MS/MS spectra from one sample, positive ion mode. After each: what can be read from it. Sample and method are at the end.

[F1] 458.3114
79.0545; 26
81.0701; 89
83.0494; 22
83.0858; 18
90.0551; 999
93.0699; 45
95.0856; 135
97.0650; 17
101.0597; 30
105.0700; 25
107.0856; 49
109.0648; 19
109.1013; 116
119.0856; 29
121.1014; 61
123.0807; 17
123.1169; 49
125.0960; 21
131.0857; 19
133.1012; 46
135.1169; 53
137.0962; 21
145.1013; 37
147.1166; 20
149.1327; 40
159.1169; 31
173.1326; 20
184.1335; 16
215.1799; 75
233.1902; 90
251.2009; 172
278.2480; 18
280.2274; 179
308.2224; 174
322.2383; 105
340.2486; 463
Ion formula C24H44NO7+; adduct and structure open. Likely class: Carboxylic acids and derivatives. Confidence 0.97. It comes off at 8.2 min.
Peak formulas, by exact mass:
- m/z 81.0701 C6H9+
- m/z 90.0551 C3H8NO2+
- m/z 93.0699 C7H9+
- m/z 95.0856 C7H11+
- m/z 107.0856 C8H11+
- m/z 109.1013 C8H13+
- m/z 121.1014 C9H13+
- m/z 123.1169 C9H15+
- m/z 133.1012 C10H13+
- m/z 135.1169 C10H15+
- m/z 149.1327 C11H17+
- m/z 215.1799 C16H23+
- m/z 233.1902 C16H25O+
- m/z 251.2009 C16H27O2+
- m/z 280.2274 C17H30NO2+
- m/z 308.2224 C18H30NO3+
- m/z 322.2383 C19H32NO3+
- m/z 340.2486 C19H34NO4+

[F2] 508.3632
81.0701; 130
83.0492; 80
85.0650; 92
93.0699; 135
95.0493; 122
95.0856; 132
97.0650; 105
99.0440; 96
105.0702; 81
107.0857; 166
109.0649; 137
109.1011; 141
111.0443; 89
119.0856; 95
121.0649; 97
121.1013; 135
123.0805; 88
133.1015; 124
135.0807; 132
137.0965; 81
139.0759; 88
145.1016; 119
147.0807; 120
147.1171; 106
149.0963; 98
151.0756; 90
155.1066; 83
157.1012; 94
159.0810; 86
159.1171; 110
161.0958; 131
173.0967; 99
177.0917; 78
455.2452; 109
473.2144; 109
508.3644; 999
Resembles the [M+NH4]+ spectrum of terpestacin (CC1=CCC2(C)C(=O)C(O)=C(C(C)CO)C2CC=C(C)C(O)CCC(C)=CCC1, m/z 420.3108); the precursor differs by +C4H8O2. So [M+NH4]+ of C29H46O6. The link is tentative. It comes off at 8.0 min.
Peak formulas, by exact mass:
- m/z 81.0701 C6H9+
- m/z 83.0492 C5H7O+
- m/z 85.0650 C5H9O+
- m/z 93.0699 C7H9+
- m/z 95.0493 C6H7O+
- m/z 95.0856 C7H11+
- m/z 97.0650 C6H9O+
- m/z 99.0440 C5H7O2+
- m/z 105.0702 C8H9+
- m/z 107.0857 C8H11+
- m/z 109.0649 C7H9O+
- m/z 109.1011 C8H13+
- m/z 119.0856 C9H11+
- m/z 121.0649 C8H9O+
- m/z 121.1013 C9H13+
- m/z 123.0805 C8H11O+
- m/z 133.1015 C10H13+
- m/z 135.0807 C9H11O+
- m/z 137.0965 C9H13O+
- m/z 139.0759 C8H11O2+
- m/z 145.1016 C11H13+
- m/z 147.0807 C10H11O+
- m/z 147.1171 C11H15+
- m/z 149.0963 C10H13O+
- m/z 151.0756 C9H11O2+
- m/z 155.1066 C9H15O2+
- m/z 157.1012 C12H13+
- m/z 159.1171 C12H15+
- m/z 161.0958 C11H13O+
- m/z 508.3644 C29H50NO6+ (precursor)

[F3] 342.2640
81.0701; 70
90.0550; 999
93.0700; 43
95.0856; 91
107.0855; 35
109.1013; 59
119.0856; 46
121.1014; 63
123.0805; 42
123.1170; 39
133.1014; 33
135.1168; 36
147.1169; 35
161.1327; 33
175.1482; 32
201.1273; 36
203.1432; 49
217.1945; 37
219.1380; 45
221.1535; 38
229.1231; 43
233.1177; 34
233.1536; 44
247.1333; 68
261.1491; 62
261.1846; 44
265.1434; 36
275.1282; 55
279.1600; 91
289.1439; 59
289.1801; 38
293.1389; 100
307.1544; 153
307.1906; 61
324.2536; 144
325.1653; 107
Ion formula C19H36NO4+; adduct and structure open. Confidence 0.94. It comes off at 7.2 min.
Peak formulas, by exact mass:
- m/z 81.0701 C6H9+
- m/z 90.0550 C3H8NO2+
- m/z 93.0700 C7H9+
- m/z 95.0856 C7H11+
- m/z 109.1013 C8H13+
- m/z 119.0856 C9H11+
- m/z 121.1014 C9H13+
- m/z 123.0805 C8H11O+
- m/z 261.1846 C17H25O2+ (C2H11NO2 lost)
- m/z 324.2536 C19H34NO3+ (H2O lost)

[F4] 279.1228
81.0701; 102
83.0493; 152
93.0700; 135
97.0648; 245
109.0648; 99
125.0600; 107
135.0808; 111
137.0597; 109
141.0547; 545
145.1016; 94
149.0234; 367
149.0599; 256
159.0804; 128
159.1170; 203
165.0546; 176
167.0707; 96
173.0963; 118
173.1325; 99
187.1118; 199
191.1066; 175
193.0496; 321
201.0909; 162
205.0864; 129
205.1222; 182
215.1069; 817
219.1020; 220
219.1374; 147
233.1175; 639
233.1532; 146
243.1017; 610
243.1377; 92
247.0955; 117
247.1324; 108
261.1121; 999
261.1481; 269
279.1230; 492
Ion formula C15H19O5+; adduct and structure open. Confidence 1.00. It comes off at 7.6 min.
Peak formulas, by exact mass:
- m/z 81.0701 C6H9+
- m/z 83.0493 C5H7O+
- m/z 93.0700 C7H9+
- m/z 97.0648 C6H9O+
- m/z 109.0648 C7H9O+
- m/z 125.0600 C7H9O2+
- m/z 135.0808 C9H11O+
- m/z 137.0597 C8H9O2+
- m/z 141.0547 C7H9O3+
- m/z 145.1016 C11H13+
- m/z 149.0234 C8H5O3+
- m/z 149.0599 C9H9O2+
- m/z 159.0804 C11H11O+
- m/z 159.1170 C12H15+
- m/z 165.0546 C9H9O3+
- m/z 167.0707 C9H11O3+
- m/z 173.0963 C12H13O+
- m/z 173.1325 C13H17+
- m/z 187.1118 C13H15O+ (C2H4O4 lost)
- m/z 191.1066 C12H15O2+ (C3H4O3 lost)
- m/z 193.0496 C10H9O4+ (C5H10O lost)
- m/z 201.0909 C13H13O2+ (C2H6O3 lost)
- m/z 205.0864 C12H13O3+ (C3H6O2 lost)
- m/z 205.1222 C13H17O2+ (C2H2O3 lost)
- m/z 215.1069 C14H15O2+ (CH2O2 + H2O lost)
- m/z 219.1020 C13H15O3+ (C2H4O2 lost)
- m/z 233.1175 C14H17O3+ (CH2O2 lost)
- m/z 243.1017 C15H15O3+ (2 H2O lost)
- m/z 261.1121 C15H17O4+ (H2O lost)
- m/z 279.1230 C15H19O5+ (precursor)

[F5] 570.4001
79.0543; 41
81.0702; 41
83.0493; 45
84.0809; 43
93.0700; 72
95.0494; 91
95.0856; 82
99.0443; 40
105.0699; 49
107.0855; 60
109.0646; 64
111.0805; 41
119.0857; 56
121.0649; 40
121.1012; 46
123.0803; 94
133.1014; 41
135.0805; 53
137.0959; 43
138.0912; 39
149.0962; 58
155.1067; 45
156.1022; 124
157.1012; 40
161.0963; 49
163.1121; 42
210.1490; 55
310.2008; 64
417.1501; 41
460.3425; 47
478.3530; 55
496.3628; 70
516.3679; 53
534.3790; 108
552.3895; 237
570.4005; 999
Likely formula C31H55NO8 ([M+H]+, ion C31H56NO8+). Confidence 0.84. It comes off at 7.2 min.
Peak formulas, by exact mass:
- m/z 79.0543 C6H7+
- m/z 81.0702 C6H9+
- m/z 83.0493 C5H7O+
- m/z 84.0809 C5H10N+
- m/z 93.0700 C7H9+
- m/z 95.0494 C6H7O+
- m/z 95.0856 C7H11+
- m/z 99.0443 C5H7O2+
- m/z 105.0699 C8H9+
- m/z 107.0855 C8H11+
- m/z 109.0646 C7H9O+
- m/z 111.0805 C7H11O+
- m/z 119.0857 C9H11+
- m/z 121.0649 C8H9O+
- m/z 121.1012 C9H13+
- m/z 123.0803 C8H11O+
- m/z 133.1014 C10H13+
- m/z 135.0805 C9H11O+
- m/z 137.0959 C9H13O+
- m/z 138.0912 C8H12NO+
- m/z 149.0962 C10H13O+
- m/z 155.1067 C9H15O2+
- m/z 156.1022 C8H14NO2+
- m/z 157.1012 C12H13+
- m/z 161.0963 C11H13O+
- m/z 163.1121 C11H15O+
- m/z 210.1490 C12H20NO2+
- m/z 310.2008 C17H28NO4+
- m/z 460.3425 C28H46NO4+
- m/z 478.3530 C28H48NO5+ (C3H8O3 lost)
- m/z 496.3628 C28H50NO6+ (C3H6O2 lost)
- m/z 516.3679 C31H50NO5+ (3 H2O lost)
- m/z 534.3790 C31H52NO6+ (2 H2O lost)
- m/z 552.3895 C31H54NO7+ (H2O lost)
- m/z 570.4005 C31H56NO8+ (precursor)

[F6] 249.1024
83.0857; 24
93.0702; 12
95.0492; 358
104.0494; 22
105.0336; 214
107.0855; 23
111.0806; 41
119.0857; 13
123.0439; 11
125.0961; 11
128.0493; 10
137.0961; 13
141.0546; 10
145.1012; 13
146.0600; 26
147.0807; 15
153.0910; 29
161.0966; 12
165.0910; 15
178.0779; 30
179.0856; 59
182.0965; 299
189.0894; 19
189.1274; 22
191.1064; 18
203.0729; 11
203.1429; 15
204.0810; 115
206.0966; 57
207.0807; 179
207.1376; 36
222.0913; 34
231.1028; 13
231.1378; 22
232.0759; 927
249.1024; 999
Likely formula C16H12N2O ([M+H]+, ion C16H13N2O+). Confidence 0.95. It comes off at 7.5 min.
Structure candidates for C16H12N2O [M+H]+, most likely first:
- 2-cyano-3,3-diphenylprop-2-enamide, N#CC(C(N)=O)=C(c1ccccc1)c1ccccc1 51%
- 5-imino-3,4-diphenylpyrrol-2-one, N=C1NC(=O)C(c2ccccc2)=C1c1ccccc1 3%
- none of these 46%
Peak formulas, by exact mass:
- m/z 95.0492 C6H7O+
- m/z 105.0336 C7H5O+
- m/z 179.0856 C14H11+ (C2H2N2O lost)
- m/z 182.0965 C13H12N+ (C3HNO lost)
- m/z 204.0810 C15H10N+ (CH3NO lost)
- m/z 206.0966 C15H12N+ (HNCO lost)
- m/z 207.0807 C15H11O+ (CH2N2 lost)
- m/z 232.0759 C16H10NO+ (NH3 lost)
- m/z 249.1024 C16H13N2O+ (precursor)

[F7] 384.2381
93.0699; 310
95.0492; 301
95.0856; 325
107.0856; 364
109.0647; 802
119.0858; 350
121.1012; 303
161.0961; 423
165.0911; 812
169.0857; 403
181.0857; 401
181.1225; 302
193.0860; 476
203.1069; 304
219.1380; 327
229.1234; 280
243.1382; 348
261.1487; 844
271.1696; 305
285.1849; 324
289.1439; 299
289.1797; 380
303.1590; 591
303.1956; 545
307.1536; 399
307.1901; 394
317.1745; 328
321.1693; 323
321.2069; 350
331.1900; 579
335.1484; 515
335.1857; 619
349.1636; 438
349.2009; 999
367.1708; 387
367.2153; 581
Likely formula C20H30O6 ([M+NH4]+, ion C20H34NO6+). Confidence 0.98. It comes off at 8.5 min.
Peak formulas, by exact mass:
- m/z 93.0699 C7H9+
- m/z 95.0492 C6H7O+
- m/z 95.0856 C7H11+
- m/z 107.0856 C8H11+
- m/z 109.0647 C7H9O+
- m/z 119.0858 C9H11+
- m/z 121.1012 C9H13+
- m/z 161.0961 C11H13O+
- m/z 165.0911 C10H13O2+
- m/z 169.0857 C9H13O3+
- m/z 181.0857 C10H13O3+
- m/z 181.1225 C11H17O2+
- m/z 193.0860 C11H13O3+
- m/z 203.1069 C13H15O2+
- m/z 219.1380 C14H19O2+
- m/z 271.1696 C18H23O2+
- m/z 285.1849 C19H25O2+ (CH9NO4 lost)
- m/z 289.1439 C17H21O4+ (C3H13NO2 lost)
- m/z 289.1797 C18H25O3+ (C2H9NO3 lost)
- m/z 303.1590 C18H23O4+ (C2H11NO2 lost)
- m/z 303.1956 C19H27O3+ (CH7NO3 lost)
- m/z 307.1536 C17H23O5+ (C3H11NO lost)
- m/z 307.1901 C18H27O4+ (C2H7NO2 lost)
- m/z 317.1745 C19H25O4+ (CH9NO2 lost)
- m/z 321.1693 C18H25O5+ (C2H9NO lost)
- m/z 321.2069 C19H29O4+ (CH5NO2 lost)
- m/z 331.1900 C20H27O4+ (2 H2O + NH3 lost)
- m/z 335.1857 C19H27O5+ (CH7NO lost)
- m/z 349.2009 C20H29O5+ (H2O + NH3 lost)

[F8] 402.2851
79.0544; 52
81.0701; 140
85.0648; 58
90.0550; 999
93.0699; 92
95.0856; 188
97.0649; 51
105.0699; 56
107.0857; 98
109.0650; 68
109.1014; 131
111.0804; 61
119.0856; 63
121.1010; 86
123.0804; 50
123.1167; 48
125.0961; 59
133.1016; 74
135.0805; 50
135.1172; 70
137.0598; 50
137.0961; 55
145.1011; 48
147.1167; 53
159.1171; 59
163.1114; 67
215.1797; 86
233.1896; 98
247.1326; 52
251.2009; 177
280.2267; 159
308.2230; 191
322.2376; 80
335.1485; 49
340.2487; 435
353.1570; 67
Likely formula C21H39NO6 ([M+H]+, ion C21H40NO6+). Confidence 0.91. It comes off at 8.3 min.
Peak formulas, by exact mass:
- m/z 79.0544 C6H7+
- m/z 81.0701 C6H9+
- m/z 85.0648 C5H9O+
- m/z 90.0550 C3H8NO2+
- m/z 93.0699 C7H9+
- m/z 95.0856 C7H11+
- m/z 97.0649 C6H9O+
- m/z 105.0699 C8H9+
- m/z 107.0857 C8H11+
- m/z 109.0650 C7H9O+
- m/z 109.1014 C8H13+
- m/z 111.0804 C7H11O+
- m/z 119.0856 C9H11+
- m/z 121.1010 C9H13+
- m/z 123.0804 C8H11O+
- m/z 123.1167 C9H15+
- m/z 125.0961 C8H13O+
- m/z 133.1016 C10H13+
- m/z 135.0805 C9H11O+
- m/z 135.1172 C10H15+
- m/z 137.0598 C8H9O2+
- m/z 137.0961 C9H13O+
- m/z 145.1011 C11H13+
- m/z 147.1167 C11H15+
- m/z 159.1171 C12H15+
- m/z 163.1114 C11H15O+
- m/z 215.1797 C16H23+
- m/z 251.2009 C16H27O2+
- m/z 280.2267 C17H30NO2+
- m/z 308.2230 C18H30NO3+ (C3H10O3 lost)
- m/z 322.2376 C19H32NO3+ (C2H8O3 lost)
- m/z 340.2487 C19H34NO4+ (C2H6O2 lost)

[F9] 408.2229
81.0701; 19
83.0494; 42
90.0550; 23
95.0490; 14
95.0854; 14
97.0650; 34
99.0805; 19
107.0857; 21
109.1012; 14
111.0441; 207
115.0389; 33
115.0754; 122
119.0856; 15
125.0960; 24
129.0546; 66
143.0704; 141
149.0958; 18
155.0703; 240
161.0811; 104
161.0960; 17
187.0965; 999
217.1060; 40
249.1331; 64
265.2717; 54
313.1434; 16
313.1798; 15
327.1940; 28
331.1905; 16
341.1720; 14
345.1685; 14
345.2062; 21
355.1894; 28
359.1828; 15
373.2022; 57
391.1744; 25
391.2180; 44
Likely formula C18H30O9 ([M+NH4]+, ion C18H34NO9+). Confidence 0.97. It comes off at 8.4 min.
Structure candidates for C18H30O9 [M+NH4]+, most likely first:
- COC(=O)CCCCC(=O)OCCOCCOC(=O)CCCCC(=O)OC (in silico) 16%
- CCCC(C(=O)OC)C(=O)OCCOCCOC(=O)C(CCC)C(=O)OC 5%
- COC(=O)C(C(=O)OCCOCCOC(=O)C(C(=O)OC)C(C)C)C(C)C 5%
- none of these 74%
Peak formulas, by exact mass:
- m/z 83.0494 C5H7O+
- m/z 111.0441 C6H7O2+
- m/z 115.0754 C6H11O2+
- m/z 129.0546 C6H9O3+
- m/z 143.0704 C7H11O3+
- m/z 155.0703 C8H11O3+
- m/z 161.0811 C7H13O4+
- m/z 187.0965 C9H15O4+
- m/z 249.1331 C11H21O6+

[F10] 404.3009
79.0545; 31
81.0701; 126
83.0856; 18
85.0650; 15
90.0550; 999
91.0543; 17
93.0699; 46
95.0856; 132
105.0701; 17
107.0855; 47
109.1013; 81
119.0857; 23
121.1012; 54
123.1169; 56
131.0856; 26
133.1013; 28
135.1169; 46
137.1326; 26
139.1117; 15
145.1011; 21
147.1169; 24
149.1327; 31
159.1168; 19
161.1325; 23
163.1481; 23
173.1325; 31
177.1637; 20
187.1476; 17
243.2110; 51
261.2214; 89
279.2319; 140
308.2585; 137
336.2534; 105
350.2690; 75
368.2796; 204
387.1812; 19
Level 3: related to the [M+H]+ ion of Ala-aMCA, CC(NC(=O)CCC(C)C1CCC2C3C(O)C(O)C4CC(O)CCC4(C)C3CCC12C)C(=O)O, with -C6H4 (-76.0313 Da). That gives C21H41NO6 ([M+H]+). The formula is firmer than the structure. It comes off at 7.2 min.
Peak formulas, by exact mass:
- m/z 81.0701 C6H9+
- m/z 83.0856 C6H11+
- m/z 85.0650 C5H9O+
- m/z 90.0550 C3H8NO2+
- m/z 93.0699 C7H9+
- m/z 95.0856 C7H11+
- m/z 105.0701 C8H9+
- m/z 107.0855 C8H11+
- m/z 109.1013 C8H13+
- m/z 119.0857 C9H11+
- m/z 121.1012 C9H13+
- m/z 123.1169 C9H15+
- m/z 133.1013 C10H13+
- m/z 135.1169 C10H15+
- m/z 137.1326 C10H17+
- m/z 145.1011 C11H13+
- m/z 147.1169 C11H15+
- m/z 149.1327 C11H17+
- m/z 159.1168 C12H15+
- m/z 161.1325 C12H17+
- m/z 163.1481 C12H19+
- m/z 173.1325 C13H17+
- m/z 187.1476 C14H19+
- m/z 243.2110 C18H27+
- m/z 261.2214 C18H29O+
- m/z 279.2319 C18H31O2+
- m/z 350.2690 C21H36NO3+ (3 H2O lost)
- m/z 368.2796 C21H38NO4+ (2 H2O lost)

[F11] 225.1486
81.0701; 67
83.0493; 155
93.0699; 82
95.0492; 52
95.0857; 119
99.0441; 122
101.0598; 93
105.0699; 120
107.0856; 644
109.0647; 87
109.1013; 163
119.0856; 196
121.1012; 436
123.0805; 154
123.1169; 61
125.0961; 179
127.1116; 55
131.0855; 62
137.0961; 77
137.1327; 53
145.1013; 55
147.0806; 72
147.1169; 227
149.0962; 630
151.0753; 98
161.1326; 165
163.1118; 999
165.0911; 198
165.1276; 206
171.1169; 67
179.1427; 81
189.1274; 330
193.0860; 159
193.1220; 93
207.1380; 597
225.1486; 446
Level 3: related to the [M+H-H2O]+ ion of 3-[4-methyl-1-(2-methylpropanoyl)-3-oxocyclohexyl]butanoic acid, CC(C)C(=O)C1(C(C)CC(=O)O)CCC(C)C(=O)C1, with -C2H2 (-26.0157 Da). That gives C13H21O3+. The formula is firmer than the structure. It comes off at 7.6 min.
Peak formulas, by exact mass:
- m/z 81.0701 C6H9+
- m/z 83.0493 C5H7O+
- m/z 93.0699 C7H9+
- m/z 95.0492 C6H7O+
- m/z 95.0857 C7H11+
- m/z 99.0441 C5H7O2+
- m/z 105.0699 C8H9+
- m/z 107.0856 C8H11+
- m/z 109.0647 C7H9O+
- m/z 109.1013 C8H13+
- m/z 119.0856 C9H11+
- m/z 121.1012 C9H13+
- m/z 123.0805 C8H11O+
- m/z 123.1169 C9H15+
- m/z 125.0961 C8H13O+
- m/z 127.1116 C8H15O+ (C5H6O2 lost)
- m/z 131.0855 C10H11+ (C3H10O3 lost)
- m/z 137.0961 C9H13O+ (C4H8O2 lost)
- m/z 137.1327 C10H17+ (C3H4O3 lost)
- m/z 145.1013 C11H13+ (C2H8O3 lost)
- m/z 147.0806 C10H11O+ (C3H10O2 lost)
- m/z 147.1169 C11H15+ (C2H6O3 lost)
- m/z 149.0962 C10H13O+ (C3H8O2 lost)
- m/z 151.0753 C9H11O2+ (C4H10O lost)
- m/z 161.1326 C12H17+ (CH2O2 + H2O lost)
- m/z 163.1118 C11H15O+ (C2H6O2 lost)
- m/z 165.0911 C10H13O2+ (C3H8O lost)
- m/z 165.1276 C11H17O+ (C2H4O2 lost)
- m/z 179.1427 C12H19O+ (CH2O2 lost)
- m/z 189.1274 C13H17O+ (2 H2O lost)
- m/z 193.1220 C12H17O2+ (CH4O lost)
- m/z 207.1380 C13H19O2+ (H2O lost)
- m/z 225.1486 C13H21O3+ (precursor)

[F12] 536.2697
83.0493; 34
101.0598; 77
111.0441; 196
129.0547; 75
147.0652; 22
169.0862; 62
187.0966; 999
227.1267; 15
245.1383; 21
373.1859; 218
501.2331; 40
Likely formula C24H38O12 ([M+NH4]+, ion C24H42NO12+). Confidence 0.98. It comes off at 8.1 min.
Peak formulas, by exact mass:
- m/z 101.0598 C5H9O2+
- m/z 111.0441 C6H7O2+
- m/z 129.0547 C6H9O3+
- m/z 169.0862 C9H13O3+
- m/z 187.0966 C9H15O4+
- m/z 373.1859 C18H29O8+
- m/z 501.2331 C24H37O11+ (H2O + NH3 lost)

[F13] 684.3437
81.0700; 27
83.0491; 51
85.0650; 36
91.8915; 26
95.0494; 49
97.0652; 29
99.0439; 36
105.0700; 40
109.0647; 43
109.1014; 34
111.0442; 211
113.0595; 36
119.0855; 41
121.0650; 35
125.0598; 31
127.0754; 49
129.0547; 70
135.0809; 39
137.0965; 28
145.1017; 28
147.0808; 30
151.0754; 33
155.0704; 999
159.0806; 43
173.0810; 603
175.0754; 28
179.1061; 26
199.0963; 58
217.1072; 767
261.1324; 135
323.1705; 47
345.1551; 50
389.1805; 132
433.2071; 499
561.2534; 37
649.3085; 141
Likely formula C30H50O16 ([M+NH4]+, ion C30H54NO16+). Confidence 0.93. It comes off at 7.4 min.
Peak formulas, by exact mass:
- m/z 83.0491 C5H7O+
- m/z 95.0494 C6H7O+
- m/z 109.0647 C7H9O+
- m/z 111.0442 C6H7O2+
- m/z 119.0855 C9H11+
- m/z 127.0754 C7H11O2+
- m/z 129.0547 C6H9O3+
- m/z 155.0704 C8H11O3+
- m/z 159.0806 C11H11O+
- m/z 173.0810 C8H13O4+
- m/z 199.0963 C10H15O4+
- m/z 217.1072 C10H17O5+
- m/z 323.1705 C14H27O8+
- m/z 345.1551 C16H25O8+
- m/z 389.1805 C18H29O9+
- m/z 433.2071 C20H33O10+
- m/z 649.3085 C30H49O15+ (H2O + NH3 lost)

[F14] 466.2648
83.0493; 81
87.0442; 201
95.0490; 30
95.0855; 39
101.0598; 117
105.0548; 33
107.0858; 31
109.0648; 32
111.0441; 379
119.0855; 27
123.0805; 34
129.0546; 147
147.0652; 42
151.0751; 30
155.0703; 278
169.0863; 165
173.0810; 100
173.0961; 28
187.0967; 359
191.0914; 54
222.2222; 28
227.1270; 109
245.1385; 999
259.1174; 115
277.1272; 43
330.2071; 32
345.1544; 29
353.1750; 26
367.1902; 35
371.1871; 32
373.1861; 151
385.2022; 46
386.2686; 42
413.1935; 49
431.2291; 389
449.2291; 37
Likely formula C21H36O10 ([M+NH4]+, ion C21H40NO10+). Confidence 0.92. It comes off at 7.1 min.
Peak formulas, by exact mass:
- m/z 83.0493 C5H7O+
- m/z 87.0442 C4H7O2+
- m/z 101.0598 C5H9O2+
- m/z 111.0441 C6H7O2+
- m/z 129.0546 C6H9O3+
- m/z 147.0652 C6H11O4+
- m/z 155.0703 C8H11O3+
- m/z 169.0863 C9H13O3+
- m/z 173.0810 C8H13O4+
- m/z 187.0967 C9H15O4+
- m/z 191.0914 C8H15O5+
- m/z 227.1270 C12H19O4+
- m/z 245.1385 C12H21O5+
- m/z 259.1174 C12H19O6+
- m/z 373.1861 C18H29O8+ (C3H11NO2 lost)
- m/z 431.2291 C21H35O9+ (H2O + NH3 lost)

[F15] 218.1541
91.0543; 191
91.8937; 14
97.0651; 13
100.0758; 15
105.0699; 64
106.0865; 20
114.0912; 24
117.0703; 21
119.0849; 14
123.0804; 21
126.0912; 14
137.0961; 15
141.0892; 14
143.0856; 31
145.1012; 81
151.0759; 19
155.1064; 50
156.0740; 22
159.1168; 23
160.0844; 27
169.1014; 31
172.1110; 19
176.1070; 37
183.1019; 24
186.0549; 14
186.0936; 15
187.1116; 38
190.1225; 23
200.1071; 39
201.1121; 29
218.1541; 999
Ion formula C14H20NO+; adduct and structure open. Confidence 1.00. It comes off at 7.5 min.
Peak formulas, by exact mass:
- m/z 91.0543 C7H7+
- m/z 97.0651 C6H9O+
- m/z 100.0758 C5H10NO+
- m/z 105.0699 C8H9+
- m/z 114.0912 C6H12NO+
- m/z 117.0703 C9H9+
- m/z 119.0849 C9H11+ (C5H9NO lost)
- m/z 123.0804 C8H11O+ (C6H9N lost)
- m/z 126.0912 C7H12NO+ (C7H8 lost)
- m/z 137.0961 C9H13O+ (C5H7N lost)
- m/z 143.0856 C11H11+ (C3H9NO lost)
- m/z 145.1012 C11H13+ (C3H7NO lost)
- m/z 159.1168 C12H15+ (C2H5NO lost)
- m/z 169.1014 C13H13+ (CH7NO lost)
- m/z 176.1070 C11H14NO+ (C3H6 lost)
- m/z 187.1116 C13H15O+ (CH5N lost)
- m/z 190.1225 C12H16NO+ (C2H4 lost)
- m/z 218.1541 C14H20NO+ (precursor)

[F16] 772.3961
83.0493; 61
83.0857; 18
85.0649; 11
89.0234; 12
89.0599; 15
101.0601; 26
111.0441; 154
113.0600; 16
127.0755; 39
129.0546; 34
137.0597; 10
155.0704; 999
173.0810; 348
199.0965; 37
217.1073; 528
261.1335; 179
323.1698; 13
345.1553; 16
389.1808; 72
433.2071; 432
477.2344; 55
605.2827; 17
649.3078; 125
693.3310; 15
Likely formula C34H58O18 ([M+NH4]+, ion C34H62NO18+). Confidence 0.92. It comes off at 7.4 min.
Peak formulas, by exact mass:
- m/z 83.0493 C5H7O+
- m/z 111.0441 C6H7O2+
- m/z 155.0704 C8H11O3+
- m/z 173.0810 C8H13O4+
- m/z 217.1073 C10H17O5+
- m/z 261.1335 C12H21O6+
- m/z 389.1808 C18H29O9+
- m/z 433.2071 C20H33O10+
- m/z 477.2344 C22H37O11+

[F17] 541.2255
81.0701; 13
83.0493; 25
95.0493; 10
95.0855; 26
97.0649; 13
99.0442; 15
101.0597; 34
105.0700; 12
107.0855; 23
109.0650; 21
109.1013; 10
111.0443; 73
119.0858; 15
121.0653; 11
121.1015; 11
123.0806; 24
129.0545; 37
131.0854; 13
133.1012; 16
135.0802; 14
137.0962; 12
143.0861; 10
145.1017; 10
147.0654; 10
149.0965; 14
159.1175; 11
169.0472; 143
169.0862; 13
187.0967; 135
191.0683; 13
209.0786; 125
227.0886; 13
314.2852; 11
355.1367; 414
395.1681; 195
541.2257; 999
Likely formula C24H38O12 ([M+Na]+, ion C24H38NaO12+). Confidence 0.97. It comes off at 8.1 min.
Peak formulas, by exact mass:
- m/z 83.0493 C5H7O+
- m/z 95.0855 C7H11+
- m/z 101.0597 C5H9O2+
- m/z 107.0855 C8H11+
- m/z 109.0650 C7H9O+
- m/z 111.0443 C6H7O2+
- m/z 123.0806 C8H11O+
- m/z 129.0545 C6H9O3+
- m/z 169.0472 C6H10NaO4+
- m/z 187.0967 C9H15O4+
- m/z 209.0786 C9H14NaO4+
- m/z 355.1367 C15H24NaO8+
- m/z 395.1681 C18H28NaO8+
- m/z 541.2257 C24H38NaO12+ (precursor)

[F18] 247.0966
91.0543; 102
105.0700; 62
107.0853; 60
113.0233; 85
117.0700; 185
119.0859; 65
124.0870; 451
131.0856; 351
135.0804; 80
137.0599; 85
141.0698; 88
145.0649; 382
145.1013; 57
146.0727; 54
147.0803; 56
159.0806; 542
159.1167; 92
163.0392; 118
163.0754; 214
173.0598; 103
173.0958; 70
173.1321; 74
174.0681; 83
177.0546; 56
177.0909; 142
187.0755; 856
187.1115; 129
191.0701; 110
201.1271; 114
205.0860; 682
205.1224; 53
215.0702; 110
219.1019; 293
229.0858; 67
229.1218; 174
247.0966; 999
Ion formula C14H15O4+; adduct and structure open. Confidence 1.00. It comes off at 7.7 min.
Peak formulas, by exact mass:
- m/z 91.0543 C7H7+
- m/z 105.0700 C8H9+
- m/z 107.0853 C8H11+
- m/z 113.0233 C5H5O3+
- m/z 117.0700 C9H9+
- m/z 119.0859 C9H11+
- m/z 131.0856 C10H11+
- m/z 135.0804 C9H11O+
- m/z 137.0599 C8H9O2+
- m/z 141.0698 C11H9+
- m/z 145.0649 C10H9O+
- m/z 145.1013 C11H13+
- m/z 147.0803 C10H11O+
- m/z 159.0806 C11H11O+ (C3H4O3 lost)
- m/z 159.1167 C12H15+ (C2O4 lost)
- m/z 163.0392 C9H7O3+ (C5H8O lost)
- m/z 163.0754 C10H11O2+ (C4H4O2 lost)
- m/z 173.0598 C11H9O2+ (C3H6O2 lost)
- m/z 173.0958 C12H13O+ (C2H2O3 lost)
- m/z 177.0546 C10H9O3+ (C4H6O lost)
- m/z 177.0909 C11H13O2+ (C3H2O2 lost)
- m/z 187.0755 C12H11O2+ (C2H4O2 lost)
- m/z 191.0701 C11H11O3+ (C3H4O lost)
- m/z 205.0860 C12H13O3+ (C2H2O lost)
- m/z 215.0702 C13H11O3+ (CH4O lost)
- m/z 219.1019 C13H15O3+ (CO lost)
- m/z 229.0858 C14H13O3+ (H2O lost)
- m/z 247.0966 C14H15O4+ (precursor)

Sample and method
Source given for the study: Ocean Environmental Samples
MS platform: Q Exactive
Study design: Environmental ocean samples from a plumes and blooms study were profiled by untargeted LC-MS on a Q Exactive. Domoic acid and related standards are included as reference compounds.
Method: Q Exactive LC-MS
Data set: 220420 PlumesBlooms EnvMetabOrbi
Repository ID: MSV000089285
